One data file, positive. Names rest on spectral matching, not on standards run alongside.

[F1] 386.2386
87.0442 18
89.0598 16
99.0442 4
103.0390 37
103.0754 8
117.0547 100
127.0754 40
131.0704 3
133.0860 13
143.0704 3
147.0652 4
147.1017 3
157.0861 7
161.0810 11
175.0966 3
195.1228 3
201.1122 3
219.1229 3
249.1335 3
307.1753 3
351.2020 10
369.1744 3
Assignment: C16H36NO9+; most likely C16H32O9 as [M+NH4]+. No structure assigned. RT = 4.3 min.
Annotated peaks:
  87.0442 C4H7O2+
  89.0598 C4H9O2+
  103.0390 C4H7O3+
  103.0754 C5H11O2+
  117.0547 C5H9O3+
  127.0754 C7H11O2+
  147.0652 C6H11O4+
  157.0861 C8H13O3+
  161.0810 C7H13O4+
  351.2020 C16H31O8+ (H2O + NH3 lost)

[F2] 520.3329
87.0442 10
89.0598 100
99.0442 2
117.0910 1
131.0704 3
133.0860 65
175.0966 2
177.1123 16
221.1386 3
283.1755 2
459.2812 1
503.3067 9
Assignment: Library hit: undecaethylene glycol; C22H46O12; [M+NH4]+; O(CCOCCOCCOCCOCCO)CCOCCOCCOCCOCCOCCO. (Organic oxygen compounds / Organooxygen compounds). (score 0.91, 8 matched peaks). RT = 4.1 min.
Annotated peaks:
  87.0442 C4H7O2+
  89.0598 C4H9O2+ (*CCOCCO)
  131.0704 C6H11O3+
  175.0966 C8H15O4+
  177.1123 C8H17O4+ (*CCOCCOCCOCCO)
  221.1386 C10H21O5+ (*CCOCCOCCOCCOCCO)
  503.3067 C22H47O12+ (NH3 lost)

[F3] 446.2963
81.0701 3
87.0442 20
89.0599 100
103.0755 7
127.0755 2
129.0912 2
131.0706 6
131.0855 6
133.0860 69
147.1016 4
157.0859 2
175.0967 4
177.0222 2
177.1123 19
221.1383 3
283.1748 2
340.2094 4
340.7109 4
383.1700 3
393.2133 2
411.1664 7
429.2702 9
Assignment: C19H44NO10+; most likely C19H40O10 as [M+NH4]+. No structure assigned. Likely class: Organooxygen compounds. RT = 4.3 min.
Structure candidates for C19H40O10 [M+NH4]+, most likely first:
  0.27 CC(O)COCCOCCOCCOCCOCCOCCOCCOCCO
  0.09 CC(CO)OCCOCCOCCOCCOCCOCCOCCOCCO (in silico)
  0.07 nonaethylene glycol monomethyl ether, COCCOCCOCCOCCOCCOCCOCCOCCOCCO
  0.04 OCCCOCCOCCOCCOCCOCCOCCOCCOCCO (in silico)
  0.53 other
Annotated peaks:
  87.0442 C4H7O2+
  89.0599 C4H9O2+
  103.0755 C5H11O2+
  131.0706 C6H11O3+
  131.0855 C10H11+
  177.1123 C8H17O4+
  429.2702 C19H41O10+ (NH3 lost)

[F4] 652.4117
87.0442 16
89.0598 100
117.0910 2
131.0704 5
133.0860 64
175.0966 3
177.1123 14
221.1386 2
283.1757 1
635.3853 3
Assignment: C28H58O15, [M+NH4]+: HO-PEG14-OH or an isomer (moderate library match). OCCOCCOCCOCCOCCOCCOCCOCCOCCOCCOCCOCCOCCOCCO. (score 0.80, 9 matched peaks). RT = 4.7 min.
Annotated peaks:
  87.0442 C4H7O2+
  89.0598 C4H9O2+
  117.0910 C6H13O2+
  131.0704 C6H11O3+
  175.0966 C8H15O4+
  177.1123 C8H17O4+
  221.1386 C10H21O5+
  635.3853 C28H59O15+ (NH3 lost)

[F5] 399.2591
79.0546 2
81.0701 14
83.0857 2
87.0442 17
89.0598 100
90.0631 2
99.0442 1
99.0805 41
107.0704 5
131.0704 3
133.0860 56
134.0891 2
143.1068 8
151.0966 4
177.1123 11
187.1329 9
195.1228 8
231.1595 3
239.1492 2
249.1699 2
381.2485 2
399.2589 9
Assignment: The ion is C18H39O9+. Likely class: Organooxygen compounds. RT = 4.7 min.
Annotated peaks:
  81.0701 C6H9+
  87.0442 C4H7O2+
  89.0598 C4H9O2+
  99.0805 C6H11O+
  107.0704 C4H11O3+
  143.1068 C8H15O2+
  151.0966 C6H15O4+
  177.1123 C8H17O4+
  187.1329 C10H19O3+
  195.1228 C8H19O5+
  399.2589 precursor

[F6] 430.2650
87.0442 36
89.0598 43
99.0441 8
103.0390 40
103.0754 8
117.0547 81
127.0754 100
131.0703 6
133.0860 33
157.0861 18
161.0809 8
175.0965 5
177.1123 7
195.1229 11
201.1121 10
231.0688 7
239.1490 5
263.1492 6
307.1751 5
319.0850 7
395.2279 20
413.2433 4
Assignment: C18H40NO10+; most likely C18H36O10 as [M+NH4]+. No structure assigned. RT = 4.5 min.
Annotated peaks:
  87.0442 C4H7O2+
  89.0598 C4H9O2+
  99.0441 C5H7O2+
  103.0390 C4H7O3+
  103.0754 C5H11O2+
  117.0547 C5H9O3+
  127.0754 C7H11O2+
  131.0703 C6H11O3+
  157.0861 C8H13O3+
  161.0809 C7H13O4+
  175.0965 C8H15O4+
  177.1123 C8H17O4+
  195.1229 C8H19O5+
  201.1121 C10H17O4+
  239.1490 C10H23O6+ (C8H17NO4 lost)
  395.2279 C18H35O9+ (H2O + NH3 lost)

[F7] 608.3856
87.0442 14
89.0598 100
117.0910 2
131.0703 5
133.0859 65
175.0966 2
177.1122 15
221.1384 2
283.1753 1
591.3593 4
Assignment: Formula C26H54O14, ion [M+NH4]+. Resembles HO-PEG13-OH (OCCOCCOCCOCCOCCOCCOCCOCCOCCOCCOCCOCCOCCO) but not peak for peak; possibly an isomer. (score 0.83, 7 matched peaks). RT = 4.5 min.
Annotated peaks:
  87.0442 C4H7O2+
  89.0598 C4H9O2+
  117.0910 C6H13O2+
  177.1122 C8H17O4+
  221.1384 C10H21O5+

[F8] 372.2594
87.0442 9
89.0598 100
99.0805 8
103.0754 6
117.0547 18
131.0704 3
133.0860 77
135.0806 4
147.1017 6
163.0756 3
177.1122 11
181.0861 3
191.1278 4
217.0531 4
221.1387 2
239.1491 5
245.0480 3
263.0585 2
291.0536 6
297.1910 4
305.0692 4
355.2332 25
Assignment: C16H38NO8+; most likely C16H34O8 as [M+NH4]+. No structure assigned. Likely class: Organooxygen compounds. RT = 4.2 min.
Structure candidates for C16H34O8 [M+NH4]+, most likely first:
  0.10 CC(CO)OCC(C)OCCOCCOCCOCCOCCO (in silico)
  0.06 CC(O)COC(C)COCCOCCOCCOCCOCCO (in silico)
  0.84 other
Annotated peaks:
  87.0442 C4H7O2+
  89.0598 C4H9O2+
  99.0805 C6H11O+
  103.0754 C5H11O2+
  117.0547 C5H9O3+
  135.0806 C9H11O+
  147.1017 C7H15O3+
  177.1122 C8H17O4+ (C8H21NO4 lost)
  239.1491 C10H23O6+ (C6H15NO2 lost)
  355.2332 C16H35O8+ (NH3 lost)

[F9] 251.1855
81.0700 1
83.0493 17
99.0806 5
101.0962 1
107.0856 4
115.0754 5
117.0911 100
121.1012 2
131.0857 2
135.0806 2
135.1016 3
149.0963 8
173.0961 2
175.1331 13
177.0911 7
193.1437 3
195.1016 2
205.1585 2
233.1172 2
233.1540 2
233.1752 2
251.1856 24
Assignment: C12H27O5+; most likely C12H26O5 as [M+H]+. No structure assigned. Likely class: Organooxygen compounds. RT = 4.7 min.
Structure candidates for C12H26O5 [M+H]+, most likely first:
  0.29 CC(O)COCC(C)OC(C)COCC(C)O
  0.18 Tetrapropylene glycol, CC(O)COC(C)COC(C)COC(C)CO
  0.17 CC(O)COC(C)COCC(C)OCC(C)O
  0.09 1-[2-[2-(2-hydroxypropoxy)propoxy]propoxy]propan-2-ol, CC(O)COCC(C)OCC(C)OCC(C)O
  0.09 3-[3-[3-(3-hydroxypropoxy)propoxy]propoxy]propan-1-ol, OCCCOCCCOCCCOCCCO
  0.18 other
Annotated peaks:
  83.0493 C5H7O+ (C7H20O4 lost)
  99.0806 C6H11O+ (C6H16O4 lost)
  115.0754 C6H11O2+ (C6H16O3 lost)
  117.0911 C6H13O2+ (C6H14O3 lost)
  149.0963 C10H13O+ (C2H14O4 lost)
  175.1331 C9H19O3+ (C3H8O2 lost)
  251.1856 precursor

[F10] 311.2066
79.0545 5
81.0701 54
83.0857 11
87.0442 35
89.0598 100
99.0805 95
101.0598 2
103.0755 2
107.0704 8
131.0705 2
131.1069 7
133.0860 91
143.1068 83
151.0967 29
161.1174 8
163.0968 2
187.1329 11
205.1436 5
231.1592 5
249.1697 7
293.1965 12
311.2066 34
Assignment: C14H31O7+; most likely C14H30O7 as [M+H]+. No structure assigned. RT = 4.2 min.
Annotated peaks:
  79.0545 C6H7+
  81.0701 C6H9+
  83.0857 C6H11+
  87.0442 C4H7O2+
  89.0598 C4H9O2+
  99.0805 C6H11O+
  107.0704 C4H11O3+
  131.1069 C7H15O2+ (C7H16O5 lost)
  143.1068 C8H15O2+ (C6H16O5 lost)
  151.0967 C6H15O4+ (C8H16O3 lost)
  161.1174 C8H17O3+ (C6H14O4 lost)
  205.1436 C10H21O4+ (C4H10O3 lost)
  231.1592 C12H23O4+ (C2H8O3 lost)
  249.1697 C12H25O5+ (C2H6O2 lost)
  293.1965 C14H29O6+ (H2O lost)
  311.2066 precursor

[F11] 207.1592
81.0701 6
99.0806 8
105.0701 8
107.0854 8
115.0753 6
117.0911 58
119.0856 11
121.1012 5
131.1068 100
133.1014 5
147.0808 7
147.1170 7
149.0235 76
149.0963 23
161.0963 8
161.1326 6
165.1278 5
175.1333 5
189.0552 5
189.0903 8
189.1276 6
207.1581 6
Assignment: C10H23O4+; most likely C10H22O4 as [M+H]+. No structure assigned. Likely class: Organooxygen compounds. RT = 4.6 min.
Annotated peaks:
  81.0701 C6H9+ (C4H14O4 lost)
  99.0806 C6H11O+ (C4H12O3 lost)
  105.0701 C8H9+ (C2H14O4 lost)
  107.0854 C8H11+ (C2H12O4 lost)
  117.0911 C6H13O2+ (C4H10O2 lost)
  119.0856 C9H11+ (CH12O4 lost)
  121.1012 C9H13+ (CH10O4 lost)
  131.1068 C7H15O2+ (C3H8O2 lost)
  175.1333 C9H19O3+ (CH4O lost)
  207.1581 precursor

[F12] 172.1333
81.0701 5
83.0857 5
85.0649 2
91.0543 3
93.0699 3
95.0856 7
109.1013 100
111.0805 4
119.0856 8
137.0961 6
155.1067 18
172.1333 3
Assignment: C9H18NO2+; most likely C9H14O2 as [M+NH4]+. No structure assigned. RT = 4.3 min.
Annotated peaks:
  81.0701 C6H9+ (C3H9NO2 lost)
  83.0857 C6H11+ (C3H7NO2 lost)
  95.0856 C7H11+ (C2H7NO2 lost)
  109.1013 C8H13+ (CH5NO2 lost)
  111.0805 C7H11O+ (C2H7NO lost)
  119.0856 C9H11+ (2 H2O + NH3 lost)
  137.0961 C9H13O+ (H2O + NH3 lost)
  155.1067 C9H15O2+ (NH3 lost)
  172.1333 precursor

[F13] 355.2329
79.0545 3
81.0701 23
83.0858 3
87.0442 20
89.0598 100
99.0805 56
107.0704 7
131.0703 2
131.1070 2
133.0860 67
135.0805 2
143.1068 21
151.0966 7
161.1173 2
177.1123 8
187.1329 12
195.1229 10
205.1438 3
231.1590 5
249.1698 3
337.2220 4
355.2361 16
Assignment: C16H35O8+; most likely C16H34O8 as [M+H]+. No structure assigned. Likely class: Organooxygen compounds. RT = 4.4 min.
Structure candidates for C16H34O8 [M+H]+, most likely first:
  0.15 CCC(CO)(COCCOCCO)COCCOCCOCCO (in silico)
  0.85 other
Annotated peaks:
  81.0701 C6H9+
  87.0442 C4H7O2+
  89.0598 C4H9O2+
  99.0805 C6H11O+
  107.0704 C4H11O3+
  143.1068 C8H15O2+
  151.0966 C6H15O4+
  177.1123 C8H17O4+ (C8H18O4 lost)
  187.1329 C10H19O3+ (C6H16O5 lost)
  195.1229 C8H19O5+ (C8H16O3 lost)
  337.2220 C16H33O7+ (H2O lost)
  355.2361 precursor

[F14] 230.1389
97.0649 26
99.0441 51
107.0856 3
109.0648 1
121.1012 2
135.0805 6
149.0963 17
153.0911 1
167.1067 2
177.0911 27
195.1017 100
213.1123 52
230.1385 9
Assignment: The ion is C11H20NO4+. Likely class: Lactones. RT = 4.2 min.
Annotated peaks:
  97.0649 C6H9O+ (C5H11NO3 lost)
  99.0441 C5H7O2+ (C6H13NO2 lost)
  135.0805 C9H11O+ (C2H9NO3 lost)
  149.0963 C10H13O+ (CH7NO3 lost)
  177.0911 C11H13O2+ (2 H2O + NH3 lost)
  195.1017 C11H15O3+ (H2O + NH3 lost)
  213.1123 C11H17O4+ (NH3 lost)
  230.1385 precursor

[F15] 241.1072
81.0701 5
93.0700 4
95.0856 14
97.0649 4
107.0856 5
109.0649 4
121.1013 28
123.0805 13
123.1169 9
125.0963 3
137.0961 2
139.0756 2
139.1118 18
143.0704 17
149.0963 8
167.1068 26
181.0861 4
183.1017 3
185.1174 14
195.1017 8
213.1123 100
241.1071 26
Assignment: C12H17O5+; most likely C12H16O5 as [M+H]+. No structure assigned. RT = 4.5 min.
Annotated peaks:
  81.0701 C6H9+ (C6H8O5 lost)
  95.0856 C7H11+ (C5H6O5 lost)
  107.0856 C8H11+ (C4H6O5 lost)
  121.1013 C9H13+ (C3H4O5 lost)
  123.0805 C8H11O+ (C4H6O4 lost)
  123.1169 C9H15+ (C3H2O5 lost)
  139.1118 C9H15O+ (C3H2O4 lost)
  143.0704 C7H11O3+ (C5H6O2 lost)
  149.0963 C10H13O+ (C2H4O4 lost)
  167.1068 C10H15O2+ (C2H2O3 lost)
  185.1174 C10H17O3+ (C2O2 lost)
  195.1017 C11H15O3+ (CH2O2 lost)
  213.1123 C11H17O4+ (CO lost)
  241.1071 precursor

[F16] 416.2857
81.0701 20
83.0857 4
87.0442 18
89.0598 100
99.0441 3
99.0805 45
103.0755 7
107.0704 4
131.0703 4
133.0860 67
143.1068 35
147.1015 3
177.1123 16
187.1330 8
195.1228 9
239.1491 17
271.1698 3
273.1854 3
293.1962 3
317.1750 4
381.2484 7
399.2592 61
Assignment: C18H42NO9+; most likely C18H38O9 as [M+NH4]+. No structure assigned. Likely class: Organooxygen compounds. RT = 4.7 min.
Annotated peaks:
  81.0701 C6H9+
  87.0442 C4H7O2+
  89.0598 C4H9O2+
  99.0805 C6H11O+
  103.0755 C5H11O2+
  143.1068 C8H15O2+
  177.1123 C8H17O4+
  187.1330 C10H19O3+
  195.1228 C8H19O5+
  239.1491 C10H23O6+ (C8H19NO3 lost)
  381.2484 C18H37O8+ (H2O + NH3 lost)
  399.2592 C18H39O9+ (NH3 lost)

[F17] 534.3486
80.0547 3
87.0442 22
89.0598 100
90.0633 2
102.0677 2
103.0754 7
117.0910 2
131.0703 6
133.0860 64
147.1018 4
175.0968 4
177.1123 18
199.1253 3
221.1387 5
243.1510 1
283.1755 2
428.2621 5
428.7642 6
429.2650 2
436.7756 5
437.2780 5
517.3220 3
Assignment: C23H52NO12+; most likely C23H48O12 as [M+NH4]+. No structure assigned. Likely class: Organooxygen compounds. RT = 4.7 min.
Structure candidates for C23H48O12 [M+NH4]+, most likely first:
  0.30 CC(O)COCCOCCOCCOCCOCCOCCOCCOCCOCCOCCO
  0.28 COCCOCCOCCOCCOCCOCCOCCOCCOCCOCCOCCO
  0.12 OCCCOCCOCCOCCOCCOCCOCCOCCOCCOCCOCCO
  0.03 CC(CO)OCCOCCOCCOCCOCCOCCOCCOCCOCCOCCO (in silico)
  0.27 other
Annotated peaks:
  87.0442 C4H7O2+
  89.0598 C4H9O2+
  103.0754 C5H11O2+
  131.0703 C6H11O3+
  177.1123 C8H17O4+
  221.1387 C10H21O5+

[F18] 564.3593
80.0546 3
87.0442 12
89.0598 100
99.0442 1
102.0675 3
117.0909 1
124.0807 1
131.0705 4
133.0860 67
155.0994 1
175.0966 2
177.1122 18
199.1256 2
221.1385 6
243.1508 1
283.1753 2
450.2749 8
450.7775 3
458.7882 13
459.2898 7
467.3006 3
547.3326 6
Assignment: [M+NH4]+ of C24H50O13. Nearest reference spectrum dodecaethylene glycol, OCCOCCOCCOCCOCCOCCOCCOCCOCCOCCOCCOCCO; the fit is partial, so an isomer is as likely. Belongs to Organooxygen compounds. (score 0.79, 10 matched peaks). RT = 4.6 min.
Annotated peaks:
  87.0442 C4H7O2+
  89.0598 C4H9O2+
  117.0909 C6H13O2+
  131.0705 C6H11O3+
  175.0966 C8H15O4+
  177.1122 C8H17O4+
  221.1385 C10H21O5+
  547.3326 C24H51O13+ (NH3 lost)

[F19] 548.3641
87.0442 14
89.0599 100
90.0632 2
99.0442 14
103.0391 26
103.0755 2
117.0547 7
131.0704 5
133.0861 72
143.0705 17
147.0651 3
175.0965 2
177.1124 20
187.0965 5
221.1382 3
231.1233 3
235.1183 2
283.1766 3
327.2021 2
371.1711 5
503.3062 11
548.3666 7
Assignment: C24H54NO12+; most likely C24H50O12 as [M+NH4]+. No structure assigned. Likely class: Organooxygen compounds. RT = 4.3 min.
Annotated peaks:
  87.0442 C4H7O2+
  89.0599 C4H9O2+
  99.0442 C5H7O2+
  103.0391 C4H7O3+
  117.0547 C5H9O3+
  131.0704 C6H11O3+
  143.0705 C7H11O3+
  177.1124 C8H17O4+
  187.0965 C9H15O4+
  503.3062 C22H47O12+ (C2H7N lost)
  548.3666 precursor

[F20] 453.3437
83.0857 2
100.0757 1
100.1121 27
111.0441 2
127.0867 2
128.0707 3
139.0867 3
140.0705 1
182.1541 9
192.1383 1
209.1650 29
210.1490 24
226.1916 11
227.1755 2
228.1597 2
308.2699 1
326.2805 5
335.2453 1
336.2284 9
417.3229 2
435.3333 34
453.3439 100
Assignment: The ion is C24H45N4O4+. Likely class: Lactams. RT = 4.6 min.
Annotated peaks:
  83.0857 C6H11+
  100.1121 C6H14N+
  111.0441 C6H7O2+
  127.0867 C6H11N2O+
  128.0707 C6H10NO2+
  139.0867 C7H11N2O+
  182.1541 C11H20NO+
  209.1650 C12H21N2O+
  210.1490 C12H20NO2+
  226.1916 C12H24N3O+
  227.1755 C12H23N2O2+
  228.1597 C12H22NO3+
  326.2805 C18H36N3O2+ (C6H9NO2 lost)
  336.2284 C18H30N3O3+ (C6H15NO lost)
  417.3229 C24H41N4O2+ (2 H2O lost)
  435.3333 C24H43N4O3+ (H2O lost)
  453.3439 precursor

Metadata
Source given for the study: environmental samples
MS platform: Q Exactive
Study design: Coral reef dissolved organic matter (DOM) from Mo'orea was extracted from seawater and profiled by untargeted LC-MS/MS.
Material: seawater DOM (PPL extract)
Setting: coral reef, Mo'orea
Method: Q Exactive LC-MS/MS, PPL extract
Title: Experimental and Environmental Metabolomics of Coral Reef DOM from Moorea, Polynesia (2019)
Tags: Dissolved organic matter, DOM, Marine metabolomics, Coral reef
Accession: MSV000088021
